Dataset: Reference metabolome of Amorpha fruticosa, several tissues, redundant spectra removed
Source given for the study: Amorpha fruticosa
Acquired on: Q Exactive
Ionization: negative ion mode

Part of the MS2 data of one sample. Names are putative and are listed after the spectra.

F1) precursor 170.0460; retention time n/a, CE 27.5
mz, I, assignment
59.0139, 51, C2H3O2-
94.0300, 44, C5H4NO- (loss of C2H4O3)
110.0249, 102, C5H4NO2- (loss of C2H4O2)
112.0406, 74, C5H6NO2- (loss of C2H2O2)
122.0248, 61, C6H4NO2- (loss of CH4O2)
125.0120, 308, C5H3NO3-•
138.0199, 164, C6H4NO3- (loss of CH4O)
139.0277, 103, C6H5NO3-•
140.0356, 1000, C6H6NO3- (loss of CH2O)
170.0460, 612, C7H8NO4- (precursor)
F2) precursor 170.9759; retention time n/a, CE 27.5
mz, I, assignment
56.9804, 24, 
82.9962, 1000, C4H3S- (loss of C2O4)
83.9996, 13, 
126.9861, 196, C5H3O2S- (loss of CO2)
127.0769, 10, 
130.0875, 22, 
140.0719, 11, 
170.9760, 47, C6H3O4S- (precursor)
F3) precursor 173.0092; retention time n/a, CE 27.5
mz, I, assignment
59.0138, 95, C2H3O2- acetate or sugar cross-ring ion
71.0139, 1000, C3H3O2-
83.0139, 104, C4H3O2- (loss of C2H2O4)
85.0660, 128, 
99.0089, 312, C4H3O3- (loss of C2H2O3)
111.0090, 193, C5H3O3- (loss of CH2O3)
112.9882, 462, C4HO4- (*C1OC(=O)C(=O)C1=O)
124.9881, 261, 
142.9987, 575, C5H3O5- (loss of CH2O)
173.0093, 105, C6H5O6- (precursor)
F4) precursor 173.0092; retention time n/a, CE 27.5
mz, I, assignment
59.0139, 291, C2H3O2-
71.0139, 1000, C3H3O2-
85.0660, 745, 
99.0089, 358, C4H3O3- (loss of C2H2O3)
111.0453, 615, 
112.9883, 333, C4HO4- (loss of C2H4O2)
124.9882, 296, 
129.0559, 335, 
142.9988, 683, C5H3O5- (loss of CH2O)
155.0352, 312, 
F5) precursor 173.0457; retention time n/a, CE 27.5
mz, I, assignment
59.0138, 442, C2H3O2-
71.0139, 669, C3H3O2-
85.0660, 1000, C5H9O- (loss of C2O4)
99.0089, 250, C4H3O3- (loss of C3H6O2)
111.0089, 490, C5H3O3- (loss of C2H6O2)
111.0453, 828, C6H7O2- (loss of CH2O3)
129.0560, 589, C6H9O3- (loss of CO2)
142.9987, 397, C5H3O5- (loss of C2H6)
155.0353, 446, C7H7O4- (loss of H2O)
173.0457, 402, C7H9O5- (precursor)
F6) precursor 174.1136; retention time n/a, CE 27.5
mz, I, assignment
59.0138, 210, C2H3O2-
71.0138, 159, C3H3O2-
73.0294, 149, C3H5O2-
85.0659, 379, C5H9O- (loss of C3H7NO2)
86.0692, 161, 
87.0088, 1000, C3H3O3- (loss of C5H13N)
87.0452, 151, C4H7O2- (loss of C4H9NO)
113.0609, 271, C6H9O2- (loss of C2H7NO)
128.1082, 192, C7H14NO- (loss of CH2O2)
174.1136, 675, C8H16NO3- (precursor)
F7) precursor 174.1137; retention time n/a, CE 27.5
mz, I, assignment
58.0298, 76, C2H4NO-
59.0138, 290, C2H3O2-
71.0138, 333, C3H3O2-
73.0296, 63, C3H5O2-
75.0087, 111, C2H3O3- (loss of C6H13N)
87.0088, 303, C3H3O3- (loss of C5H13N)
115.0038, 222, 
128.0717, 111, C6H10NO2- (loss of C2H6O)
144.0020, 113, 
174.1138, 1000, C8H16NO3- (precursor)
F8) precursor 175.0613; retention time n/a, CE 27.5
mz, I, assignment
59.0139, 31, 
69.9252, 16, 
85.0660, 231, C5H9O- (loss of C2H2O4)
87.0089, 1000, C3H3O3- (loss of C4H8O2)
87.0451, 66, C4H7O2- (loss of C3H4O3)
101.0245, 34, 
113.0610, 176, C6H9O2- (loss of CH2O3)
115.0403, 36, 
157.0510, 21, 
175.0614, 286, C7H11O5- (precursor)
F9) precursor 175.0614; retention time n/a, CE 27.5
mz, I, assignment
59.0138, 97, C2H3O2-
85.0660, 390, C5H9O- (loss of C2H2O4)
87.0089, 1000, C3H3O3- (loss of C4H8O2)
87.0452, 127, C4H7O2- (loss of C3H4O3)
101.0245, 215, C4H5O3- (loss of C3H6O2)
113.0610, 396, C6H9O2- (loss of CH2O3)
115.0402, 111, C5H7O3- (loss of C2H4O2)
131.0716, 165, C6H11O3- (loss of CO2)
157.0507, 86, C7H9O4- (loss of H2O)
175.0613, 445, C7H11O5- (precursor)
F10) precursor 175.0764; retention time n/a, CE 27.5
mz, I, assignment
59.0138, 188, C2H3O2-
71.0139, 40, C3H3O2-
79.0554, 126, C6H7- (loss of C5H4O2)
85.0296, 43, C4H5O2- (loss of C7H6)
87.0088, 39, 
107.0504, 565, C7H7O- (loss of C4H4O)
131.0867, 64, C10H11- (loss of CO2)
132.9822, 45, 
159.0453, 87, C10H7O2- (loss of CH4)
175.0764, 1000, C11H11O2- (precursor)
F11) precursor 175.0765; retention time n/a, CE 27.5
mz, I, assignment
59.0139, 141, C2H3O2-
71.0140, 35, C3H3O2-
79.0554, 150, C6H7- (loss of C5H4O2)
85.0296, 39, C4H5O2- (loss of C7H6)
107.0504, 629, C7H7O- (loss of C4H4O)
131.0868, 49, C10H11- (loss of CO2)
157.0659, 31, C11H9O- (loss of H2O)
159.0453, 103, C10H7O2- (loss of CH4)
160.0530, 44, 
175.0765, 1000, C11H11O2- (precursor)
F12) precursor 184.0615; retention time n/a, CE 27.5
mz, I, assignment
59.0139, 508, C2H3O2-
71.0139, 117, C3H3O2-
84.0456, 103, C4H6NO-
97.0170, 51, 
112.0406, 1000, C5H6NO2- (loss of C3H4O2)
122.0614, 129, C7H8NO- (loss of CH2O3)
124.0406, 724, C6H6NO2- (loss of C2H4O2)
140.0719, 336, C7H10NO2- (loss of CO2)
166.0509, 59, C8H8NO3- (loss of H2O)
184.0616, 668, C8H10NO4- (precursor)

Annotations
F1 (170.0460): Ion formula C7H8NO4-; adduct and structure open. (p = 0.91)
F2 (170.9759): Likely formula C6H4O4S ([M-H]-, ion C6H3O4S-). (p = 0.97).
Structure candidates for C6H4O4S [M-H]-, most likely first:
thiophene-2,4-dicarboxylic acid, O=C(O)c1csc(C(=O)O)c1: 14%
thiophene-3,4-dicarboxylic acid, O=C(O)c1cscc1C(=O)O: 6%
2-carboxythiophen-1-ium-1-carboxylate, O=C(O)c1ccc[s+]1C(=O)[O-]: 5%
other: 75%
F3 (173.0092): [M-H]-, C6H6O6, O=C1OC(C(O)CO)C(=O)C1=O, Dehydroascorbic acid [level 2]
F4 (173.0092): Ion formula C6H5O6-; adduct and structure open.
F5 (173.0457): Ion formula C7H9O5-; adduct and structure open. (p = 1.00)
F6 (174.1136): Formula only (level 4): ion C8H16NO3-; adduct uncertain.
F7 (174.1137): Ion formula C8H16NO3-; adduct and structure open.
F8 (175.0613): Likely formula C7H12O5 ([M-H]-, ion C7H11O5-).
Structure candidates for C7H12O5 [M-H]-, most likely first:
3-ethyl-2-hydroxy-2-methylbutanedioic acid, CCC(C(=O)O)C(C)(O)C(=O)O: 24%
4,5-dihydroxy-2-oxoheptanoic acid, CCC(O)C(O)CC(=O)C(=O)O: 10%
2-hydroxy-2,3,3-trimethylbutanedioic acid, CC(C)(C(=O)O)C(C)(O)C(=O)O: 7%
2-Isopropylmalic acid, CC(C)C(O)(CC(=O)O)C(=O)O: 4%
other: 55%
F9 (175.0614): Ion formula C7H11O5-; adduct and structure open.
F10 (175.0764): Likely formula C11H12O2 ([M-H]-, ion C11H11O2-).
Structure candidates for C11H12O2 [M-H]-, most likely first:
2,2-dimethyl-2H-chromen-5-ol, CC1(C)C=Cc2c(O)cccc2O1: 21%
other: 79%
F11 (175.0765): Likely formula C11H12O2 ([M-H]-, ion C11H11O2-). (p = 0.90).
Structure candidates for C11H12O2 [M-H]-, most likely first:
2,2-dimethyl-2H-chromen-5-ol, CC1(C)C=Cc2c(O)cccc2O1: 21%
other: 79%
F12 (184.0615): Ion formula C8H10NO4-; adduct and structure open.
